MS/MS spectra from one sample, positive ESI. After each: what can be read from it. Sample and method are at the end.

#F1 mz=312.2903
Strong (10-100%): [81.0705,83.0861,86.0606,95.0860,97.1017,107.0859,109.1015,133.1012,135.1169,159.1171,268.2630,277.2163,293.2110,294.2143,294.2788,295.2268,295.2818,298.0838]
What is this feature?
Best ion formula, uncertain: C19H38NO2+. (p = 0.80). Elutes at 5.0 min.
Annotated peaks: 294.2788 C19H36NO+; 268.2630 C17H34NO+; 159.1171 C12H15+; 135.1169 C10H15+; 133.1012 C10H13+; 109.1015 C8H13+; 107.0859 C8H11+; 97.1017 C7H13+; 95.0860 C7H11+; 86.0606 C4H8NO+; 83.0861 C6H11+; 81.0705 C6H9+

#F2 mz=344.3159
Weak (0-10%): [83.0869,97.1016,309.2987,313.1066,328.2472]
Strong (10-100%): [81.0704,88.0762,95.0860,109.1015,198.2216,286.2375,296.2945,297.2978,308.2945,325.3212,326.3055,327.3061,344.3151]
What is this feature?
The ion is C20H42NO3+. (p = 1.00). Elutes at 5.1 min.
Annotated peaks: 344.3151 precursor; 326.3055 C20H40NO2+; 308.2945 C20H38NO+; 296.2945 C19H38NO+; 286.2375 C16H32NO3+; 198.2216 C13H28N+; 109.1015 C8H13+; 97.1016 C7H13+; 95.0860 C7H11+; 88.0762 C4H10NO+; 81.0704 C6H9+

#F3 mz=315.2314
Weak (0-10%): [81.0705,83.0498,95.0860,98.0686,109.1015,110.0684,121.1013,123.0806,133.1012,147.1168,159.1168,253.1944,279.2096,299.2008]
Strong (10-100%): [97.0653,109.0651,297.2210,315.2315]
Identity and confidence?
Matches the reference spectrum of progesterone. Formula C21H30O2, ion [M+H]+, structure CC(=O)C1CCC2C3CCC4=CC(=O)CCC4(C)C3CCC12C. The spectrum does not separate it from CC(=O)C1CCC2C3CC=C4CC(=O)CCC4(C)C3CCC12C. Compound class: Lipids and lipid-like molecules > Steroids and steroid derivatives. Elutes at 5.1 min.
Annotated peaks: 315.2315 precursor; 297.2210 C21H29O+; 159.1168 C12H15+; 147.1168 C11H15+; 133.1012 C10H13+; 123.0806 C8H11O+; 121.1013 C9H13+; 109.0651 C7H9O+; 97.0653 C6H9O+; 95.0860 C7H11+; 83.0498 C5H7O+; 81.0705 C6H9+

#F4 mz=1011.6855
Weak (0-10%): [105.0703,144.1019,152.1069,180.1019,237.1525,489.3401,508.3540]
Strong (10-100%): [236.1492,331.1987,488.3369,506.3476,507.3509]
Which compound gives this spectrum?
The ion is C58H95N2O12+. (p = 0.97). Elutes at 5.2 min.
Annotated peaks: 506.3476 C29H48NO6+; 488.3369 C29H46NO5+; 236.1492 C10H22NO5+; 180.1019 C10H14NO2+; 144.1019 C7H14NO2+

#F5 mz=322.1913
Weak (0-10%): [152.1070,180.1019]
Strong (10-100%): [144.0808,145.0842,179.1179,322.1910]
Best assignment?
Best ion formula, uncertain: C20H24N3O+. (p = 0.86). Elutes at 5.2 min.
Annotated peaks: 322.1910 precursor; 179.1179 C10H15N2O+; 152.1070 C9H14NO+; 144.0808 C10H10N+

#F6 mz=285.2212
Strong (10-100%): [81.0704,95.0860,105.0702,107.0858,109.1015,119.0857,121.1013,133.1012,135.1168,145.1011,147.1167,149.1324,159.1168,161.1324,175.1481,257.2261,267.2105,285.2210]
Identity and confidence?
The ion is C20H29O+. (p = 1.00). Elutes at 5.2 min.
Annotated peaks: 285.2210 precursor; 267.2105 C20H27+; 257.2261 C19H29+; 175.1481 C13H19+; 161.1324 C12H17+; 159.1168 C12H15+; 149.1324 C11H17+; 147.1167 C11H15+; 145.1011 C11H13+; 135.1168 C10H15+; 133.1012 C10H13+; 121.1013 C9H13+; 119.0857 C9H11+; 109.1015 C8H13+; 107.0858 C8H11+; 105.0702 C8H9+; 95.0860 C7H11+; 81.0704 C6H9+

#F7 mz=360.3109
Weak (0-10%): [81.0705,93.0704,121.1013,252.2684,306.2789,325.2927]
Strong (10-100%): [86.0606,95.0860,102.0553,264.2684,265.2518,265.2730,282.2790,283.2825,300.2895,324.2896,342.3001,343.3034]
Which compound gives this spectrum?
Tentative: Cer 20:0;O3 (C20H41NO4, [M+H]+). Sum composition; the individual chains are not resolved. Compound class: ceramide. Elutes at 5.2 min.
Annotated peaks: 342.3001 C20H40NO3+; 324.2896 C20H38NO2+; 306.2789 C20H36NO+; 300.2895 C18H38NO2+; 282.2790 C18H36NO+; 264.2684 C18H34N+; 252.2684 C17H34N+; 121.1013 C9H13+; 102.0553 C4H8NO2+; 95.0860 C7H11+; 93.0704 C7H9+; 86.0606 C4H8NO+; 81.0705 C6H9+

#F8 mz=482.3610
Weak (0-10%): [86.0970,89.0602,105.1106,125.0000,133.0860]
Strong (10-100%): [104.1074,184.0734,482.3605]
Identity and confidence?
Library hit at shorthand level: LPC O-16:0 | C24H52NO6P | [M+H]+. Branching and the place of the chain on the backbone are not determined. Class: ether lysophosphatidylcholine. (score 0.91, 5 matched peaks). Elutes at 5.3 min.
Annotated peaks: 482.3605 precursor; 184.0734 C5H15NO4P+; 125.0000 C2H6O4P+; 104.1074 C5H14NO+; 86.0970 C5H12N+

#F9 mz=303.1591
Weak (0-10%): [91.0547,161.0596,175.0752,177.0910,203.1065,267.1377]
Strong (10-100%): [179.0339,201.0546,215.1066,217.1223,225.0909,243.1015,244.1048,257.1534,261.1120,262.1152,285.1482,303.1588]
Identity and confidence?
The ion is C18H23O4+. (p = 1.00). Elutes at 5.3 min.
Annotated peaks: 303.1588 precursor; 285.1482 C18H21O3+; 267.1377 C18H19O2+; 261.1120 C15H17O4+; 257.1534 C17H21O2+; 243.1015 C15H15O3+; 225.0909 C15H13O2+; 217.1223 C14H17O2+; 215.1066 C14H15O2+; 203.1065 C13H15O2+; 201.0546 C12H9O3+; 179.0339 C9H7O4+; 177.0910 C11H13O2+; 175.0752 C11H11O2+; 161.0596 C10H9O2+; 91.0547 C7H7+

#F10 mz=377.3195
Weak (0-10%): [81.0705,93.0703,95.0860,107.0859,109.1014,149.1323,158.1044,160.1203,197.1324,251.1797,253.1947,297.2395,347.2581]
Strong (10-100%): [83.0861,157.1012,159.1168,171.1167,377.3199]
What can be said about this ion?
The ion is C28H41+. (p = 0.99). Elutes at 5.3 min.
Chance of each structure for C28H44O2 [M+H-2H2O]+: 6% CC1=C(C=CC2=CCCC3(C)C2CCC3C(C)C=CC(C)C(C)C)CC(O)CC1O; 5% CC(C)C(C)C=CC(C)C1CCC2C3=C(CCC21C)C1(C)CCC(O)CC1(O)C=C3 (in silico); 89% other
Annotated peaks: 377.3199 precursor; 253.1947 C19H25+; 251.1797 C19H23+; 197.1324 C15H17+; 171.1167 C13H15+; 159.1168 C12H15+; 157.1012 C12H13+; 149.1323 C11H17+; 109.1014 C8H13+; 107.0859 C8H11+; 95.0860 C7H11+; 93.0703 C7H9+; 83.0861 C6H11+; 81.0705 C6H9+

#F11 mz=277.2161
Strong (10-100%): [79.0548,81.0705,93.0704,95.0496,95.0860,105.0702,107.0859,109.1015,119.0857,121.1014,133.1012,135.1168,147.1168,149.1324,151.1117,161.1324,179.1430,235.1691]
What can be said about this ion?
Unassigned. Elutes at 5.3 min.

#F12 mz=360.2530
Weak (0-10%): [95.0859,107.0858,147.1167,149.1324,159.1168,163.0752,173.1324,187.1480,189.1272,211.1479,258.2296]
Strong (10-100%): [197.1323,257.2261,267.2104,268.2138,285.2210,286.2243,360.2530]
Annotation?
The ion is C22H34NO3+. (p = 0.90). Elutes at 5.4 min.
Annotated peaks: 360.2530 precursor; 285.2210 C20H29O+; 267.2104 C20H27+; 257.2261 C19H29+; 211.1479 C16H19+; 197.1323 C15H17+; 189.1272 C13H17O+; 187.1480 C14H19+; 173.1324 C13H17+; 163.0752 C10H11O2+; 159.1168 C12H15+; 149.1324 C11H17+; 147.1167 C11H15+; 107.0858 C8H11+; 95.0859 C7H11+

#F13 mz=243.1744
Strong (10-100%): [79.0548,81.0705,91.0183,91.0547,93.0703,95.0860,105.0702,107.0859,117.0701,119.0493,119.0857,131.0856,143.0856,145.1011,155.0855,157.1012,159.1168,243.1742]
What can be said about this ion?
The ion is C17H23O+. (p = 1.00). Elutes at 5.4 min.
Annotated peaks: 243.1742 precursor; 159.1168 C12H15+; 157.1012 C12H13+; 155.0855 C12H11+; 145.1011 C11H13+; 143.0856 C11H11+; 131.0856 C10H11+; 119.0857 C9H11+; 119.0493 C8H7O+; 117.0701 C9H9+; 107.0859 C8H11+; 105.0702 C8H9+; 95.0860 C7H11+; 93.0703 C7H9+; 91.0547 C7H7+; 81.0705 C6H9+; 79.0548 C6H7+

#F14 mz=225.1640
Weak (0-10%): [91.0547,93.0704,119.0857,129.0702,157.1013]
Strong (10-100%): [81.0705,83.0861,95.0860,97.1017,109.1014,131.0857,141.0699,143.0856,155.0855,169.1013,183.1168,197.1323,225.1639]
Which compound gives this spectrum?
The ion is C17H21+. (p = 1.00). Elutes at 5.4 min.
Annotated peaks: 225.1639 precursor; 197.1323 C15H17+; 183.1168 C14H15+; 169.1013 C13H13+; 157.1013 C12H13+; 155.0855 C12H11+; 143.0856 C11H11+; 141.0699 C11H9+; 131.0857 C10H11+; 129.0702 C10H9+; 119.0857 C9H11+; 109.1014 C8H13+; 97.1017 C7H13+; 95.0860 C7H11+; 93.0704 C7H9+; 91.0547 C7H7+; 83.0861 C6H11+; 81.0705 C6H9+

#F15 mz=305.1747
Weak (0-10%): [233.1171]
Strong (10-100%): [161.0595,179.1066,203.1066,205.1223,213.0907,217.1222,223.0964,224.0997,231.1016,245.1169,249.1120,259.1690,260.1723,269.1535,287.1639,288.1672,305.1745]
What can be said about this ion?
Ion C18H25O4+, likely [M+H]+ of C18H24O4; structure open. (p = 0.90). Elutes at 5.4 min.
Chance of each structure for C18H24O4 [M+H]+: 30% CC=CCCC1Cc2cc(O)c(CCCC)c(O)c2C(=O)O1; 29% Fusamarin, CC=CCCC1Cc2c(CCCC)c(O)cc(O)c2C(=O)O1; 41% other
Annotated peaks: 305.1745 precursor; 287.1639 C18H23O3+; 269.1535 C18H21O2+; 259.1690 C17H23O2+; 249.1120 C14H17O4+; 245.1169 C15H17O3+; 233.1171 C14H17O3+; 231.1016 C14H15O3+; 223.0964 C12H15O4+; 217.1222 C14H17O2+; 205.1223 C13H17O2+; 203.1066 C13H15O2+; 179.1066 C11H15O2+; 161.0595 C10H9O2+

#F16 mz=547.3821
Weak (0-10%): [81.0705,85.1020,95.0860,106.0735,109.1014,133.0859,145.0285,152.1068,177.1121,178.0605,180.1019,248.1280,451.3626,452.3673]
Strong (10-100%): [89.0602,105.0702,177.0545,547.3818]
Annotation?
Ion C27H56NaO9+, likely [M+Na]+ of C27H56O9; structure open. Class: Organooxygen compounds. Another ion of the same compound would help confirm this. (p = 0.93). Elutes at 5.4 min.
Annotated peaks: 547.3818 precursor; 451.3626 C24H51O7+; 177.1121 C8H17O4+; 177.0545 C10H9O3+; 145.0285 C9H5O2+; 133.0859 C6H13O3+; 109.1014 C8H13+; 105.0702 C8H9+; 95.0860 C7H11+; 89.0602 C4H9O2+; 85.1020 C6H13+; 81.0705 C6H9+

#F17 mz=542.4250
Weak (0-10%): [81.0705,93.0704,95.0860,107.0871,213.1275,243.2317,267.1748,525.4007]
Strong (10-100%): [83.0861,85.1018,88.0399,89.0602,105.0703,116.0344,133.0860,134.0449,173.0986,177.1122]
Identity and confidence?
The ion is C27H60NO9+. Class: Organooxygen compounds. (p = 1.00). Elutes at 5.4 min.
Annotated peaks: 525.4007 C27H57O9+; 267.1748 C19H23O+; 243.2317 C15H31O2+; 213.1275 C15H17O+; 177.1122 C8H17O4+; 133.0860 C6H13O3+; 105.0703 C8H9+; 95.0860 C7H11+; 93.0704 C7H9+; 89.0602 C4H9O2+; 85.1018 C6H13+; 83.0861 C6H11+; 81.0705 C6H9+

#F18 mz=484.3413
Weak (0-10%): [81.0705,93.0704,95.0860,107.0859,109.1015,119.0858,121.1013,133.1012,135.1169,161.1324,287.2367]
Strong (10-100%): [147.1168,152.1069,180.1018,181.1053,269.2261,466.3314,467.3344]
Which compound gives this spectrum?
Best ion formula, uncertain: C30H46NO4+. (p = 0.55). Elutes at 5.4 min.
Annotated peaks: 466.3314 C30H44NO3+; 287.2367 C20H31O+; 269.2261 C20H29+; 180.1018 C10H14NO2+; 161.1324 C12H17+; 152.1069 C9H14NO+; 147.1168 C11H15+; 135.1169 C10H15+; 133.1012 C10H13+; 121.1013 C9H13+; 119.0858 C9H11+; 109.1015 C8H13+; 107.0859 C8H11+; 95.0860 C7H11+; 93.0704 C7H9+; 81.0705 C6H9+

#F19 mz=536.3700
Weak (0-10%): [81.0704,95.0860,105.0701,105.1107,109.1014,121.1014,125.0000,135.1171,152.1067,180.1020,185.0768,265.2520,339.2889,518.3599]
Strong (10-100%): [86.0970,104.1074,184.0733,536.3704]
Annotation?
lysophosphatidylcholine; LPC 19:1; C27H54NO7P; [M+H]+. Double-bond position and branching are not determined. Elutes at 5.4 min.
Annotated peaks: 536.3704 precursor; 518.3599 C27H53NO6P+; 339.2889 C21H39O3+; 184.0733 C5H15NO4P+; 125.0000 C2H6O4P+; 121.1014 C9H13+; 105.0701 C8H9+; 104.1074 C5H14NO+; 95.0860 C7H11+; 86.0970 C5H12N+; 81.0704 C6H9+

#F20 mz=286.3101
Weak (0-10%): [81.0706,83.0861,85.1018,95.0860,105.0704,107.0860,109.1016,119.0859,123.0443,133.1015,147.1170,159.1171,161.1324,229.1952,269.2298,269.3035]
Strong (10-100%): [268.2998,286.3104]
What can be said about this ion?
Ion C18H40NO+, likely [M+H]+ of C18H39NO; structure open. (p = 0.82). Elutes at 5.4 min.
Annotated peaks: 286.3104 precursor; 268.2998 C18H38N+; 109.1016 C8H13+; 95.0860 C7H11+; 85.1018 C6H13+; 83.0861 C6H11+; 81.0706 C6H9+

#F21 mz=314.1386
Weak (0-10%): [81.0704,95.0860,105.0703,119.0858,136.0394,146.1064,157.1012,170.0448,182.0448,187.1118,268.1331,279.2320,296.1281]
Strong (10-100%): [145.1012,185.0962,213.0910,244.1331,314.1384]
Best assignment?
The ion is C18H20NO4+. (p = 0.98). Elutes at 5.4 min.
Annotated peaks: 314.1384 precursor; 296.1281 C18H18NO3+; 268.1331 C17H18NO2+; 244.1331 C15H18NO2+; 213.0910 C14H13O2+; 187.1118 C13H15O+; 185.0962 C13H13O+; 182.0448 C8H8NO4+; 170.0448 C7H8NO4+; 157.1012 C12H13+; 145.1012 C11H13+; 136.0394 C7H6NO2+; 119.0858 C9H11+; 105.0703 C8H9+; 95.0860 C7H11+; 81.0704 C6H9+

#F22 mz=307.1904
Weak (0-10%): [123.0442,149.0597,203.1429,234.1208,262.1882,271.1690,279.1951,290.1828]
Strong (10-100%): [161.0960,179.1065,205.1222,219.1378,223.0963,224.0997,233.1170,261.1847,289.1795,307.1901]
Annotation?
The ion is C18H27O4+. (p = 0.99). Elutes at 5.5 min.
Annotated peaks: 307.1901 precursor; 289.1795 C18H25O3+; 279.1951 C17H27O3+; 271.1690 C18H23O2+; 261.1847 C17H25O2+; 233.1170 C14H17O3+; 223.0963 C12H15O4+; 219.1378 C14H19O2+; 205.1222 C13H17O2+; 203.1429 C14H19O+; 179.1065 C11H15O2+; 161.0960 C11H13O+; 123.0442 C7H7O2+

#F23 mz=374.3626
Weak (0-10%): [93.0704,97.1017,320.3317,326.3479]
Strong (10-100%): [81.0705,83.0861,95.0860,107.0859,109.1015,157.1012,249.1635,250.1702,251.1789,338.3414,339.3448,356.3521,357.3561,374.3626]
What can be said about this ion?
The ion is C22H48NO3+. (p = 0.93). Elutes at 5.5 min.
Chance of each structure for C22H44O3 [M+NH4]+: 11% 3-hydroxydocosanoic acid, CCCCCCCCCCCCCCCCCCCC(O)CC(=O)O; 89% other
Annotated peaks: 374.3626 precursor; 356.3521 C22H46NO2+; 338.3414 C22H44NO+; 320.3317 C22H42N+; 109.1015 C8H13+; 107.0859 C8H11+; 97.1017 C7H13+; 95.0860 C7H11+; 93.0704 C7H9+; 83.0861 C6H11+; 81.0705 C6H9+

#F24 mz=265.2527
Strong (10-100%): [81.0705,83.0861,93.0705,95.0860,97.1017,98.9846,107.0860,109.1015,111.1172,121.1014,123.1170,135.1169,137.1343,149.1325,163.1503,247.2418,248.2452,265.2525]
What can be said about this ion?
The ion is C18H33O+. (p = 1.00). Elutes at 5.5 min.
Annotated peaks: 265.2525 precursor; 247.2418 C18H31+; 149.1325 C11H17+; 135.1169 C10H15+; 123.1170 C9H15+; 121.1014 C9H13+; 111.1172 C8H15+; 109.1015 C8H13+; 107.0860 C8H11+; 97.1017 C7H13+; 95.0860 C7H11+; 93.0705 C7H9+; 83.0861 C6H11+; 81.0705 C6H9+

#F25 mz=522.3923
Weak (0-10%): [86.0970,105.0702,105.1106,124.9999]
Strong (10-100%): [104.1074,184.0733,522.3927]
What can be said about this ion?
Lipid LPC O-19:1 (C27H56NO6P, [M+H]+); chains and positions are not fixed. (p = 0.95). Elutes at 5.5 min.
Annotated peaks: 522.3927 precursor; 184.0733 C5H15NO4P+; 124.9999 C2H6O4P+; 104.1074 C5H14NO+; 86.0970 C5H12N+

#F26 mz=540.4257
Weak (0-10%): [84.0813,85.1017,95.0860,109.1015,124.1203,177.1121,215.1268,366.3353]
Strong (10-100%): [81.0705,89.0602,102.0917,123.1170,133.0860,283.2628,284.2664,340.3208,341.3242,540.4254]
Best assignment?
Ion C31H58NO6+, likely [M+H]+ of C31H57NO6; structure open. Class: Fatty Acyls. (p = 0.91). Elutes at 5.5 min.
Chance of each structure for C31H57NO6 [M+H]+: 23% CCCCCCCCCCCCCCCC(=O)OCCN1C(C)(C)CC(OC(=O)CCC(=O)O)CC1(C)C (in silico); 77% other
Annotated peaks: 540.4254 precursor; 340.3208 C21H42NO2+; 283.2628 C18H35O2+; 123.1170 C9H15+; 102.0917 C5H12NO+; 95.0860 C7H11+; 85.1017 C6H13+; 84.0813 C5H10N+; 81.0705 C6H9+

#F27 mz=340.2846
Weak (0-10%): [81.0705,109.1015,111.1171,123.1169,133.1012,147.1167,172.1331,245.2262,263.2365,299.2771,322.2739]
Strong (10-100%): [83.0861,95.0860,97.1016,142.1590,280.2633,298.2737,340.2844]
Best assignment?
The ion is C20H38NO3+. (p = 1.00). Elutes at 5.5 min.
Annotated peaks: 340.2844 precursor; 322.2739 C20H36NO2+; 298.2737 C18H36NO2+; 280.2633 C18H34NO+; 263.2365 C18H31O+; 245.2262 C18H29+; 172.1331 C9H18NO2+; 147.1167 C11H15+; 142.1590 C9H20N+; 133.1012 C10H13+; 123.1169 C9H15+; 111.1171 C8H15+; 109.1015 C8H13+; 97.1016 C7H13+; 95.0860 C7H11+; 83.0861 C6H11+; 81.0705 C6H9+

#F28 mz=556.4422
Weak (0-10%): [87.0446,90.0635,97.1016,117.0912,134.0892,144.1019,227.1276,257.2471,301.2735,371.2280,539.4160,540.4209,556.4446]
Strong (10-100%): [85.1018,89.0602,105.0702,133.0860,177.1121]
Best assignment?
The ion is C28H62NO9+. Class: Organooxygen compounds. (p = 1.00). Elutes at 5.5 min.
Annotated peaks: 556.4446 precursor; 539.4160 C28H59O9+; 371.2280 C16H35O9+; 257.2471 C16H33O2+; 227.1276 C12H19O4+; 177.1121 C8H17O4+; 133.0860 C6H13O3+; 117.0912 C6H13O2+; 105.0702 C8H9+; 97.1016 C7H13+; 89.0602 C4H9O2+; 87.0446 C4H7O2+; 85.1018 C6H13+

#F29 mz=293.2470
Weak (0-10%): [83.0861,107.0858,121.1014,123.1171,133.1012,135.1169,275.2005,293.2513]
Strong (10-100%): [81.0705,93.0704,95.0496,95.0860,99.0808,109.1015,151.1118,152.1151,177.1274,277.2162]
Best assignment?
The ion is C19H33O2+. (p = 0.91). Elutes at 5.6 min.
Annotated peaks: 293.2513 precursor; 277.2162 C18H29O2+; 177.1274 C12H17O+; 151.1118 C10H15O+; 135.1169 C10H15+; 133.1012 C10H13+; 123.1171 C9H15+; 121.1014 C9H13+; 109.1015 C8H13+; 107.0858 C8H11+; 99.0808 C6H11O+; 95.0860 C7H11+; 95.0496 C6H7O+; 93.0704 C7H9+; 83.0861 C6H11+; 81.0705 C6H9+

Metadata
Source: Zea mays
MS platform: Q-Exactive
Study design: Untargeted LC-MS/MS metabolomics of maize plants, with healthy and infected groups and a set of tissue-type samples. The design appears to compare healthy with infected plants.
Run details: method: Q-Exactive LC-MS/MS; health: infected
Study: 3D-Maize I
Keywords: Maize, Metabolomics, LC-MS/MS
Repository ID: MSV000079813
